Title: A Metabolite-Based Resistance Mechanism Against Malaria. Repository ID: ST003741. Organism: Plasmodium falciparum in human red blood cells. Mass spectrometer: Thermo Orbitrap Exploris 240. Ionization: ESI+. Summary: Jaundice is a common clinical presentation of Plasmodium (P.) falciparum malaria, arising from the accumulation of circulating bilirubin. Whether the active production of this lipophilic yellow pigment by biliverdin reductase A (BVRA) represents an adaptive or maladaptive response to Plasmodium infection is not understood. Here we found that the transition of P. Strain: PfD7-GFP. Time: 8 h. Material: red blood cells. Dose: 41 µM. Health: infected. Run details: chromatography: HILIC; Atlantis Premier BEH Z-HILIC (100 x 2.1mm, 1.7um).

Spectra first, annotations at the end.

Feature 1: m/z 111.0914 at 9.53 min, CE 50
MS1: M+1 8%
42.0337 1 = C2H4N+ (C4H7N lost)
43.0544 1
70.0651 17 = C4H8N+ (C2H3N lost)
72.9093 1
111.0916 100 = C6H11N2+ (precursor)
Feature 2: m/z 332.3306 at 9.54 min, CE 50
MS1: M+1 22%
58.0651 39 = C3H8N+
91.0541 100 = C7H7+
114.1462 2
237.2195 1
240.2683 22 = C16H34N+ (C7H8 lost)
266.1585 2
285.2559 2
332.3309 55 = C23H42N+ (precursor)
Feature 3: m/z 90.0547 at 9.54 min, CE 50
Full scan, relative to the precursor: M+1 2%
44.0494 100 = C2H6N+ (CH2O2 lost)
63.9675 8
72.0810 24
90.0549 9 = C3H8NO2+ (precursor)
Feature 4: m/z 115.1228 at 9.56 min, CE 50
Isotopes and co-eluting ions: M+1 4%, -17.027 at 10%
44.0494 6 = C2H6N+ (C4H9N lost)
55.0542 23 = C4H7+ (C2H8N2 lost)
58.0651 4 = C3H8N+ (C3H7N lost)
70.0652 11 = C4H8N+ (C2H7N lost)
72.0807 100 = C4H10N+ (C2H5N lost)
76.0733 3
84.9205 3
87.0913 4
98.0968 4
115.1234 12 = C6H15N2+ (precursor)
Feature 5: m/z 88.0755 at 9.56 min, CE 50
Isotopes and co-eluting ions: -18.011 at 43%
43.0179 24 = C2H3O+ (C2H7N lost)
70.0651 52 = C4H8N+ (H2O lost)
71.0494 10 = C4H7O+ (NH3 lost)
88.0756 100 = C4H10NO+ (precursor)
Feature 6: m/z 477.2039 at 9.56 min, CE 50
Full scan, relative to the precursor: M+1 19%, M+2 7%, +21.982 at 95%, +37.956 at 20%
70.0650 7 = C4H8N+
84.0810 2
88.0757 10 = C4H10NO+
99.0917 1
112.0996 3
113.1081 1
128.0939 2
131.1178 16 = C6H15N2O+
152.0378 5 = C4H10NO3S+
164.0373 1
239.0818 1
239.1058 100
Feature 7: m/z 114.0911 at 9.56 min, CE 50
43.0178 8 = C2H3O+ (C4H9N lost)
44.0494 100 = C2H6N+ (C4H6O lost)
58.0650 5 = C3H8N+ (C3H4O lost)
72.0809 14 = C4H10N+ (C2H2O lost)
86.0712 6
114.0915 18 = C6H12NO+ (precursor)
Feature 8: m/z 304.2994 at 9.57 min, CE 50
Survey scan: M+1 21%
58.0651 42 = C3H8N+
91.0541 100 = C7H7+
200.2556 4
212.2364 28 = C14H30N+ (C7H8 lost)
304.2992 88 = C21H38N+ (precursor)
Feature 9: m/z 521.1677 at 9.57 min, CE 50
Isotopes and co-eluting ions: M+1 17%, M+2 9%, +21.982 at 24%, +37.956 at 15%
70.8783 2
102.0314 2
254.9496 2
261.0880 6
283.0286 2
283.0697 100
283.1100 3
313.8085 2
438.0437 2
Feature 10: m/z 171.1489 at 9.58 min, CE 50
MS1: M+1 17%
46.0652 82 = C2H8N+ (C7H11NO lost)
55.0539 28 = C4H7+ (C5H12N2O lost)
55.9603 21
72.0445 100 = C3H6NO+ (C6H13N lost)
83.0855 38 = C6H11+ (*C1CCCCC1)
89.0710 66 = C3H9N2O+ (C6H10 lost)
171.1498 56 = C9H19N2O+ (precursor)
Feature 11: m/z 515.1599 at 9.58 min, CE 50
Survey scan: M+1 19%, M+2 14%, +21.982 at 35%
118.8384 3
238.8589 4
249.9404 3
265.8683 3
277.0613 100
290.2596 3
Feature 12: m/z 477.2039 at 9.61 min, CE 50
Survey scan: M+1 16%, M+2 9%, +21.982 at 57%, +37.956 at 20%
56.0495 1
70.0650 10 = C4H8N+
84.0807 5 = C5H10N+
88.0757 16 = C4H10NO+
97.0759 2
99.0921 3
100.0757 2
112.0996 5
128.0940 4
131.1179 29 = C6H15N2O+
132.1219 2
143.1182 3
152.0372 6 = C4H10NO3S+
154.0339 4
166.0334 1
194.0523 1
239.1060 100
240.1088 16
241.1024 81 = C7H17N2O7+
299.7459 1
422.6894 1
Feature 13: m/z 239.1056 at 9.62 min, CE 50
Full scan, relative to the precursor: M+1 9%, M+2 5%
70.0650 6 = C4H8N+ (C4H11NO4S lost)
84.0807 3 = C5H10N+ (C3H9NO4S lost)
88.0755 7 = C4H10NO+ (C4H9NO3S lost)
97.0761 1 = C5H9N2+ (C3H10O4S lost)
99.0914 2 = C5H11N2+ (C3H8O4S lost)
100.0757 1 = C5H10NO+ (C3H9NO3S lost)
102.0907 1
112.0993 3
120.0122 1
128.0940 2
131.1178 14 = C6H15N2O+ (C2H4O3S lost)
143.1178 2 = C7H15N2O+ (CH4O3S lost)
152.0377 5 = C4H10NO3S+ (C4H9NO lost)
164.0368 1 = C5H10NO3S+ (C3H9NO lost)
192.0567 1
221.0952 1 = C8H17N2O3S+ (H2O lost)
239.1059 100 = C8H19N2O4S+ (precursor)
Feature 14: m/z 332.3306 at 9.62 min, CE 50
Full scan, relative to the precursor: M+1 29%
58.0651 34 = C3H8N+
91.0541 100 = C7H7+
240.2679 21 = C16H34N+ (C7H8 lost)
312.9749 2
321.1689 2
332.3311 57 = C23H42N+ (precursor)
Feature 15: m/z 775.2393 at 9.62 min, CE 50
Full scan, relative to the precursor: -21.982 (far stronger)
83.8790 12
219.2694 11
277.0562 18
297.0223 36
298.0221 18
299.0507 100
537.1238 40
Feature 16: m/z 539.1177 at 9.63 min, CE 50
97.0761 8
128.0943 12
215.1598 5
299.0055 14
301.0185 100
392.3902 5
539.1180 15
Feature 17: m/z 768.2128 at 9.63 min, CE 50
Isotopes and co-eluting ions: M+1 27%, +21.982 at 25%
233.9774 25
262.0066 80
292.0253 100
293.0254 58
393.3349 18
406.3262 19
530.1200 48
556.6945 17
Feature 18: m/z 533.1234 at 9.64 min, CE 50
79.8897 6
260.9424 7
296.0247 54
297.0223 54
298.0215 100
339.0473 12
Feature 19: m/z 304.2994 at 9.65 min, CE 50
50.0180 6
53.0356 7
58.0651 35 = C3H8N+
91.0541 100 = C7H7+
212.2377 24 = C14H30N+ (C7H8 lost)
213.7592 7
304.3000 58 = C21H38N+ (precursor)
Feature 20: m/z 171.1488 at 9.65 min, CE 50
46.0652 100 = C2H8N+ (C7H11NO lost)
55.0544 24 = C4H7+ (C5H12N2O lost)
64.9611 25
72.0447 93 = C3H6NO+ (C6H13N lost)
89.0710 47 = C3H9N2O+ (C6H10 lost)
171.1500 57 = C9H19N2O+ (precursor)
Feature 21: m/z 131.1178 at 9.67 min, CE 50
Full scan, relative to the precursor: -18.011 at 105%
44.0494 9 = C2H6N+ (C4H9NO lost)
56.0494 5 = C3H6N+ (C3H9NO lost)
56.9634 6
70.0655 7 = C4H8N+ (C2H7NO lost)
72.8796 5
88.0759 17 = C4H10NO+ (C2H5N lost)
113.1079 6 = C6H13N2+ (H2O lost)
131.1178 100 = C6H15N2O+ (precursor)
Feature 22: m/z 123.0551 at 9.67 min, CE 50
76.0942 13
80.0497 20 = C5H6N+ (HNCO lost)
86.8715 5
123.0554 100 = C6H7N2O+ (precursor)

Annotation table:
1 (111.0914): Composition C6H11N2+; not identified further.
2 (332.3306): Composition C23H42N+; not identified further. Class: Benzene and substituted derivatives. (p = 1.00)
3 (90.0547): Composition C3H8NO2+; not identified further. May be an in-source fragment. (p = 1.00)
4 (115.1228): C6H15N2+; most likely C6H14N2 as [M+H]+. No structure assigned.
Chance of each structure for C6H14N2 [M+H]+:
  2,4,5-trimethylimidazolidine, CC1NC(C)C(C)N1, p=5%
  2-methyl-1,3-diazepane, CC1NCCCCN1, p=4%
  N'-ethenylbutane-1,4-diamine, C=CNCCCCN, p=4%
  2-(aziridin-1-yl)-2-methylpropan-1-amine, CC(C)(CN)N1CC1, p=3%
  not listed, p=84%
5 (88.0755): C4H10NO+; most likely C4H9NO as [M+H]+. No structure assigned. (p = 0.95).
Chance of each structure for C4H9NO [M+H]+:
  3-aminobutan-2-one, CC(=O)C(C)N, p=12%
  4-iminobutan-2-ol, CC(O)CC=N, p=3%
  not listed, p=85%
6 (477.2039): Composition C16H37N4O8S2+; not identified further. Class: Diazinanes.
7 (114.0911): Composition C6H12NO+; not identified further. May be an in-source fragment. (p = 0.97)
8 (304.2994): [M]+ of C21H38N: Benzododecinium, CCCCCCCCCCCC[N+](C)(C)Cc1ccccc1, or an isomer much like it. Class: Benzene and substituted derivatives.
Chance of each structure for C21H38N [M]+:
  Benzododecinium, CCCCCCCCCCCC[N+](C)(C)Cc1ccccc1, p=97%
  not listed, p=3%
9 (521.1677): Unassigned.
10 (171.1489): [M+H]+ of C9H18N2O: 3-Cyclohexyl-1,1-dimethylurea, CN(C)C(=O)NC1CCCCC1. Class: Organic carbonic acids and derivatives.
Chance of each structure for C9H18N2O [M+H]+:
  3-Cyclohexyl-1,1-dimethylurea, CN(C)C(=O)NC1CCCCC1, p=92%
  not listed, p=8%
11 (515.1599): Composition C16H36KN4O8S2+; not identified further. Another ion of the same compound would help confirm this.
12 (477.2039): Composition C16H37N4O8S2+; not identified further. Class: Diazinanes. (p = 1.00)
13 (239.1056): Neutral formula C8H18N2O4S ([M+H]+); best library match 4-(2-Hydroxyethyl)-1-piperazineethanesulfonic acid, SMILES O=S(=O)([O-])CCN1CC[NH+](CCO)CC1. (Organoheterocyclic compounds / Diazinanes)
14 (332.3306): Composition C23H42N+; not identified further. Class: Benzene and substituted derivatives.
15 (775.2393): Unassigned.
16 (539.1177): Unknown.
17 (768.2128): Unknown.
18 (533.1234): Unknown.
19 (304.2994): Composition C21H38N+; not identified further. Class: Benzene and substituted derivatives. (p = 1.00)
20 (171.1488): C9H19N2O+; most likely C9H18N2O as [M+H]+. No structure assigned. Class: Organic carbonic acids and derivatives.
Chance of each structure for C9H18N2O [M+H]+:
  3-Cyclohexyl-1,1-dimethylurea, CN(C)C(=O)NC1CCCCC1, p=31%
  not listed, p=69%
21 (131.1178): Composition C6H15N2O+; not identified further. May be an in-source fragment. (p = 1.00)
22 (123.0551): C6H7N2O+; most likely C6H6N2O as [M+H]+. No structure assigned. (p = 0.93).
Chance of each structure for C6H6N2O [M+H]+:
  Nicotinamide, NC(=O)c1cccnc1, p=43%
  Isonicotinamide, NC(=O)c1ccncc1, p=10%
  4H-pyrrolo[1,2-e][1,2,5]oxadiazine, C1=NOc2cccn2C1, p=6%
  not listed, p=41%
